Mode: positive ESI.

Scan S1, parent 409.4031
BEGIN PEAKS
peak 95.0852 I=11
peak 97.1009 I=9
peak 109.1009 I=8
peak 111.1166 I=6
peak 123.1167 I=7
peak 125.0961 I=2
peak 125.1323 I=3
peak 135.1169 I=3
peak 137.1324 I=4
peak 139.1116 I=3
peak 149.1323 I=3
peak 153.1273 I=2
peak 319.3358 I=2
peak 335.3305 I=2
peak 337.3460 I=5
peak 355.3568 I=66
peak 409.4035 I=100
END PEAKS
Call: Formula only (level 4): C27H52O2, [M+H]+. Eluted at 3384 s.
Peak assignments: 409.4035: precursor | 355.3568: C23H47O2+ | 337.3460: C23H45O+ | 149.1323: C11H17+ | 139.1116: C9H15O+ | 137.1324: C10H17+ | 135.1169: C10H15+ | 125.1323: C9H17+ | 123.1167: C9H15+ | 111.1166: C8H15+ | 109.1009: C8H13+ | 97.1009: C7H13+ | 95.0852: C7H11+

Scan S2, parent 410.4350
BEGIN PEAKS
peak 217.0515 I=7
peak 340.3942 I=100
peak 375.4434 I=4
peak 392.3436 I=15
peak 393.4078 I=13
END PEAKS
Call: Tentative composition C27H56NO+. Eluted at 3234 s.
Peak assignments: 393.4078: C27H53O+ | 340.3942: C23H50N+

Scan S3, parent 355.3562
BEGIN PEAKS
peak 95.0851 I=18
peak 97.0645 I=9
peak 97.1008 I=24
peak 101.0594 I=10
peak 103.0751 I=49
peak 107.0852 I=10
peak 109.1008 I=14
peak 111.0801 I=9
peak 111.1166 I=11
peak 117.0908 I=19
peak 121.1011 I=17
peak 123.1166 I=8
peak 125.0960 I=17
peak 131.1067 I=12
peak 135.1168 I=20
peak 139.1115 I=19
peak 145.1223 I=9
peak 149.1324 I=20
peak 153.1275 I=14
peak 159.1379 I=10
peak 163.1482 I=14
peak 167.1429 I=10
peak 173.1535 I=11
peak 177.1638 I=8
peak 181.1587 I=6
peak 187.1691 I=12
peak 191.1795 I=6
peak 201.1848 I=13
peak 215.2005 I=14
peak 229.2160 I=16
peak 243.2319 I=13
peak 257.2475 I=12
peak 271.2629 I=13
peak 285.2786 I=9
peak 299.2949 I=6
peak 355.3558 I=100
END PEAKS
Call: Composition C23H47O2+; not identified further. Eluted at 3384 s.
Peak assignments: 355.3558: precursor | 299.2949: C19H39O2+ | 285.2786: C18H37O2+ | 271.2629: C17H35O2+ | 257.2475: C16H33O2+ | 243.2319: C15H31O2+ | 229.2160: C14H29O2+ | 215.2005: C13H27O2+ | 201.1848: C12H25O2+ | 191.1795: C14H23+ | 187.1691: C11H23O2+ | 181.1587: C12H21O+ | 177.1638: C13H21+ | 173.1535: C10H21O2+ | 167.1429: C11H19O+ | 163.1482: C12H19+ | 159.1379: C9H19O2+ | 153.1275: C10H17O+ | 149.1324: C11H17+ | 145.1223: C8H17O2+ | 139.1115: C9H15O+ | 135.1168: C10H15+ | 131.1067: C7H15O2+ | 125.0960: C8H13O+ | 123.1166: C9H15+ | 121.1011: C9H13+ | 117.0908: C6H13O2+ | 111.1166: C8H15+ | 111.0801: C7H11O+ | 109.1008: C8H13+ | 107.0852: C8H11+ | 103.0751: C5H11O2+ | 101.0594: C5H9O2+ | 97.1008: C7H13+ | 97.0645: C6H9O+ | 95.0851: C7H11+

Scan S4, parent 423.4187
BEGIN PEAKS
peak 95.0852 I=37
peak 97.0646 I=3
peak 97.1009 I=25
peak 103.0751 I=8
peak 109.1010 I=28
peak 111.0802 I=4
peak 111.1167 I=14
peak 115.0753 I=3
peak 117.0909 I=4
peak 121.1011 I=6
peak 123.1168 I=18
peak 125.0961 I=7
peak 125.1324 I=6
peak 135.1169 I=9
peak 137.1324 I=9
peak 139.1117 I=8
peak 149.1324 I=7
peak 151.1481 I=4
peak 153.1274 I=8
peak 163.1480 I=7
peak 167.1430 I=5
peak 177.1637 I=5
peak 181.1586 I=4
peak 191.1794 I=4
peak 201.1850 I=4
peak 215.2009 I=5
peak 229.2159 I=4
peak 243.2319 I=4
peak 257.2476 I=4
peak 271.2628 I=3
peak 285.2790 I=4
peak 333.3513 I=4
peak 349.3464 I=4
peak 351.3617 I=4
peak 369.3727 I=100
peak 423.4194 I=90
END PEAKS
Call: C28H55O2+ fits the precursor and fragments; [M+H]+ of C28H54O2. Structure not assigned. Eluted at 3475 s.
Peak assignments: 423.4194: precursor | 369.3727: C24H49O2+ | 351.3617: C24H47O+ | 333.3513: C24H45+ | 257.2476: C16H33O2+ | 243.2319: C15H31O2+ | 229.2159: C14H29O2+ | 215.2009: C13H27O2+ | 181.1586: C12H21O+ | 177.1637: C13H21+ | 167.1430: C11H19O+ | 163.1480: C12H19+ | 153.1274: C10H17O+ | 151.1481: C11H19+ | 149.1324: C11H17+ | 139.1117: C9H15O+ | 137.1324: C10H17+ | 135.1169: C10H15+ | 125.1324: C9H17+ | 125.0961: C8H13O+ | 123.1168: C9H15+ | 121.1011: C9H13+ | 111.1167: C8H15+ | 109.1010: C8H13+ | 103.0751: C5H11O2+ | 97.1009: C7H13+ | 95.0852: C7H11+

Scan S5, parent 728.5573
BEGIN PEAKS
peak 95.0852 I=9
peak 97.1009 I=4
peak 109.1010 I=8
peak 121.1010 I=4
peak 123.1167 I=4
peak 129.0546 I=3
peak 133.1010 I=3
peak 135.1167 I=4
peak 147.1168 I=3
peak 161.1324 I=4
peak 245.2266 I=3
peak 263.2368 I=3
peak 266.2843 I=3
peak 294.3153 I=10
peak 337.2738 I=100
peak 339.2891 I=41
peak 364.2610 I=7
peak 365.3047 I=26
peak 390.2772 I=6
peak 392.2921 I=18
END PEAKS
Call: Likely formula C41H78NO7P ([M+H]+, ion C41H79NO7P+). Eluted at 3540 s.
Peak assignments: 392.2921: C20H43NO4P+ | 390.2772: C20H41NO4P+ | 365.3047: C23H41O3+ | 364.2610: C18H39NO4P+ | 339.2891: C21H39O3+ | 337.2738: C21H37O3+ | 294.3153: C20H40N+ | 161.1324: C12H17+ | 123.1167: C9H15+ | 121.1010: C9H13+ | 109.1010: C8H13+ | 97.1009: C7H13+ | 95.0852: C7H11+

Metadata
Source: Homo sapiens
Instrument: LTQ Orbitrap Velos
Preparation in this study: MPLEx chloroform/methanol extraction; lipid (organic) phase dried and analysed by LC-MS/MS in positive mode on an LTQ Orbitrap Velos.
Method: lipidomics, positive mode
Time: 18 hours
Material: Calu-3 2B4 cells
Treatment: MERS-CoV delta4b mutant infection
Study: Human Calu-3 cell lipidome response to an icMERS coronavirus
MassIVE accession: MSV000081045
